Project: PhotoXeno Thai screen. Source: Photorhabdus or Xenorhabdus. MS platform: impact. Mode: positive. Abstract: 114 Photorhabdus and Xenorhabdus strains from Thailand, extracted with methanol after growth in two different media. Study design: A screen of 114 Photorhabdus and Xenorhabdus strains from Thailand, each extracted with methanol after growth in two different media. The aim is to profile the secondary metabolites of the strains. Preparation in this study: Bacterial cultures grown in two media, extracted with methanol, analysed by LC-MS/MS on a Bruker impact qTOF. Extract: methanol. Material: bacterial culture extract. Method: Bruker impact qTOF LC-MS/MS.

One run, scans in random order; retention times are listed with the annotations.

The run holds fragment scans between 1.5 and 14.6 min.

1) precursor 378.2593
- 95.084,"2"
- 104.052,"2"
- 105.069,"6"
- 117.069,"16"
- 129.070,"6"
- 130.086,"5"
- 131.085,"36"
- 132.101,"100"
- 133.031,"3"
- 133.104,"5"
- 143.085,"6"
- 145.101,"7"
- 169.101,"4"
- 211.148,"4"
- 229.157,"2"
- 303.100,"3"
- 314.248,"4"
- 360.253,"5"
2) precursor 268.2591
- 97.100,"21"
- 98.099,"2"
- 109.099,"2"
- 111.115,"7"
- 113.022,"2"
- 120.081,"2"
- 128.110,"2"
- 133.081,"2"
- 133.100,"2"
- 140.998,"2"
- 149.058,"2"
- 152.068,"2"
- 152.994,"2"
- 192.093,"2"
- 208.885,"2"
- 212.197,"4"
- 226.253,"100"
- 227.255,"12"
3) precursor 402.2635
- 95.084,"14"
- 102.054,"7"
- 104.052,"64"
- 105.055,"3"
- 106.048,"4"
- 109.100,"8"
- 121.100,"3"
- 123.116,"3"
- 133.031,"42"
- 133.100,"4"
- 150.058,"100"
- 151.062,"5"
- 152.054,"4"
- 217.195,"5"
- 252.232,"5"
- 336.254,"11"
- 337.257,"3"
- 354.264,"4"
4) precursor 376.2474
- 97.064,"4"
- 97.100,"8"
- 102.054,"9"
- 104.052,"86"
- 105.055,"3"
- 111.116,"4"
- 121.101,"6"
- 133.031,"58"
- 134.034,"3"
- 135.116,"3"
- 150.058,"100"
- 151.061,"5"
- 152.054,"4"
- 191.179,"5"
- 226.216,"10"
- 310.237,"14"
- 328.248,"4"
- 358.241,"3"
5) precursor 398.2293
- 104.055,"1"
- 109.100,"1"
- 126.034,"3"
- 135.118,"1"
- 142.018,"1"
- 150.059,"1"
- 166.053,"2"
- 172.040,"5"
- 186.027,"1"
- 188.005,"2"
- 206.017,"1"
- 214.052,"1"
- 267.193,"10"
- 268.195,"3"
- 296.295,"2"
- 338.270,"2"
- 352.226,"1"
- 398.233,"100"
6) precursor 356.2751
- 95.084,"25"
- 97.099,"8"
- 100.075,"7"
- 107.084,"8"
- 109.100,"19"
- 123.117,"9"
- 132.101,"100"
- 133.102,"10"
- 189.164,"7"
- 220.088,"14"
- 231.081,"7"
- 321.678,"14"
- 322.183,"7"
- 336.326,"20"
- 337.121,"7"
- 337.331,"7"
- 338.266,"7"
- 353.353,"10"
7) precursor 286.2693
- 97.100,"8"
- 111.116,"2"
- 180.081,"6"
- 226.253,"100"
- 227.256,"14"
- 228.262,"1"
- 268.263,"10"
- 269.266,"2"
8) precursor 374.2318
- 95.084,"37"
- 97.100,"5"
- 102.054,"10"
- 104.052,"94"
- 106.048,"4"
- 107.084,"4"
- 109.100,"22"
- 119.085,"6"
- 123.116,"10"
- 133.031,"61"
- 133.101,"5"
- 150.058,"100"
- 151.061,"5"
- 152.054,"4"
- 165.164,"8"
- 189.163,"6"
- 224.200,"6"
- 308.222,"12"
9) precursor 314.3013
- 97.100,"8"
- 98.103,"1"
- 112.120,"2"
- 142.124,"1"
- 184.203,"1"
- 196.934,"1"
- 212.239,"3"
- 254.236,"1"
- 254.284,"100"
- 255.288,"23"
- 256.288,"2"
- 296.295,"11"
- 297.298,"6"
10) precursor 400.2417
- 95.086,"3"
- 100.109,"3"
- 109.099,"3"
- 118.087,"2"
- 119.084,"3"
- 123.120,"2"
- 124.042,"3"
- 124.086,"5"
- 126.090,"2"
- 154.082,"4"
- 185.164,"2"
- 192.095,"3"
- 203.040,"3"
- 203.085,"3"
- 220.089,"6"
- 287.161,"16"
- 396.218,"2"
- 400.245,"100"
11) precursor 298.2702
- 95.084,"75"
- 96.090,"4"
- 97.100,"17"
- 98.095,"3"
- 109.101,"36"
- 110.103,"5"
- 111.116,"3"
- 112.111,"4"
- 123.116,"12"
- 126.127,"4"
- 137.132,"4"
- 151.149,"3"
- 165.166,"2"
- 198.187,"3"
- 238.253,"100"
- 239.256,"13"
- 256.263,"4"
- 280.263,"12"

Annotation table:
1 (378.2593): C22H36NO4+; most likely C22H35NO4 as [M+H]+. No structure assigned. Class: Carboxylic acids and derivatives. (p = 0.99). RT = 9.7 min.
Fragment ions: 105.069 = C8H9+; 117.069 = C9H9+; 129.070 = C10H9+; 130.086 = C6H12NO2+; 131.085 = C10H11+; 132.101 = C6H14NO2+; 143.085 = C11H11+; 145.101 = C11H13+; 169.101 = C13H13+; 314.248 = C21H32NO+ (loss of CH2O2 + H2O); 360.253 = C22H34NO3+ (loss of H2O)
2 (268.2591): Ion formula C17H34NO+; adduct and structure open. RT = 11.2 min.
Fragment ions: 97.100 = C7H13+; 111.115 = C8H15+; 226.253 = C15H32N+ (loss of C2H2O)
Candidates for C17H33NO [M+H]+, with the chance of each: CCCCC=CCCCCCCCCCNC(C)=O (in silico) 0.17; none of these 0.83
3 (402.2635): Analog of 3-hydroxytetradecanoyl methionine (CCCCCCCCCCCC(O)CC(=O)NC(CCSC)C(=O)O); mass difference +26.0157, +C2H2. Ion C21H40NO4S+, neutral C21H39NO4S. Suggests C2H2 more (two carbons and a double bond). Treat the relationship as a lead only. RT = 10.9 min.
Fragment ions: 95.084 = C7H11+; 102.054 = C4H8NO2+; 104.052 = C4H10NS+; 109.100 = C8H13+; 121.100 = C9H13+; 123.116 = C9H15+; 133.031 = C5H9O2S+; 133.100 = C10H13+; 150.058 = C5H12NO2S+; 252.232 = C16H30NO+; 354.264 = C20H36NO4+ (loss of CH4S)
4 (376.2474): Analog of FA 14:1 amide of methionine; mass difference +18.0106, +H2O. That gives C19H38NO4S+. Reads as water added: a hydrated form, or a less dehydrated ion of the same compound. RT = 10.4 min.
Fragment ions: 97.064 = C6H9O+; 97.100 = C7H13+; 102.054 = C4H8NO2+; 104.052 = C4H10NS+; 111.116 = C8H15+; 121.101 = C9H13+; 133.031 = C5H9O2S+; 135.116 = C10H15+; 150.058 = C5H12NO2S+; 191.179 = C14H23+; 310.237 = C18H32NO3+ (loss of CH6OS); 328.248 = C18H34NO4+ (loss of CH4S)
5 (398.2293): C19H37NNaO4S+; most likely C19H37NO4S as [M+Na]+. No structure assigned. Class: Carboxylic acids and derivatives. (p = 0.97). RT = 10.5 min.
Fragment ions: 150.059 = C5H12NO2S+; 166.053 = C5H12NO3S+; 352.226 = C18H35NNaO2S+ (loss of CH2O2); 398.233 = C19H37NNaO4S+ (precursor)
Candidates for C19H37NO4S [M+Na]+, with the chance of each: 3-hydroxytetradecanoyl methionine, CCCCCCCCCCCC(O)CC(=O)NC(CCSC)C(=O)O (in silico) 0.17; none of these 0.83
6 (356.2751): C20H38NO4+; most likely C20H37NO4 as [M+H]+. No structure assigned. Class: Carboxylic acids and derivatives. (p = 0.95). RT = 10.2 min.
Fragment ions: 95.084 = C7H11+; 97.099 = C7H13+; 100.075 = C5H10NO+; 107.084 = C8H11+; 109.100 = C8H13+; 123.117 = C9H15+; 132.101 = C6H14NO2+; 133.102 = C10H13+; 189.164 = C14H21+; 338.266 = C20H36NO3+ (loss of H2O)
7 (286.2693): C17H36NO2+; most likely C17H35NO2 as [M+H]+. No structure assigned. RT = 11.2 min.
Fragment ions: 97.100 = C7H13+; 226.253 = C15H32N+ (loss of C2H4O2); 268.263 = C17H34NO+ (loss of H2O)
8 (374.2318): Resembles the [M+H]+ spectrum of 3-hydroxylauroyl methionine (CCCCCCCCCC(O)CC(=O)NC(CCSC)C(=O)O, m/z 348.2203); the precursor differs by +C2H2. Likely C19H35NO4S, observed as [M+H]+. Most simply C2H2 more (two carbons and a double bond), position undetermined. The link is tentative. RT = 9.8 min.
Fragment ions: 95.084 = C7H11+; 97.100 = C7H13+; 102.054 = C4H8NO2+; 104.052 = C4H10NS+; 107.084 = C8H11+; 109.100 = C8H13+; 119.085 = C9H11+; 123.116 = C9H15+; 133.031 = C5H9O2S+; 133.101 = C10H13+; 150.058 = C5H12NO2S+; 189.163 = C14H21+; 224.200 = C14H26NO+
9 (314.3013): C19H40NO2+; most likely C19H39NO2 as [M+H]+. No structure assigned. Class: Carboxylic acids and derivatives. RT = 12.4 min.
Fragment ions: 97.100 = C7H13+; 254.284 = C17H36N+ (loss of C2H4O2); 296.295 = C19H38NO+ (loss of H2O)
Candidates for C19H39NO2 [M+H]+, with the chance of each: CCCCCCCCCCCCCCC(O)C(C)NC(C)=O (in silico) 0.10; none of these 0.90
10 (400.2417): C22H35NNaO4+; most likely C22H35NO4 as [M+Na]+. No structure assigned. Class: Carboxylic acids and derivatives. Another ion of the same compound would help confirm this. (p = 0.90). RT = 9.7 min.
Fragment ions: 95.086 = C7H11+; 118.087 = C5H12NO2+; 154.082 = C6H13NNaO2+; 203.085 = C16H11+; 400.245 = C22H35NNaO4+ (precursor)
11 (298.2702): C18H36NO2+; most likely C18H35NO2 as [M+H]+. No structure assigned. RT = 11.0 min.
Fragment ions: 95.084 = C7H11+; 97.100 = C7H13+; 109.101 = C8H13+; 123.116 = C9H15+; 126.127 = C8H16N+; 137.132 = C10H17+; 238.253 = C16H32N+ (loss of C2H4O2); 256.263 = C16H34NO+ (loss of C2H2O); 280.263 = C18H34NO+ (loss of H2O)
Candidates for C18H35NO2 [M+H]+, with the chance of each: CC(=O)NCCCCCCCC=CCCCCCCCO (in silico) 0.12; C=CCCCCCCCCCCCC(O)C(C)NC(C)=O (in silico) 0.03; none of these 0.85
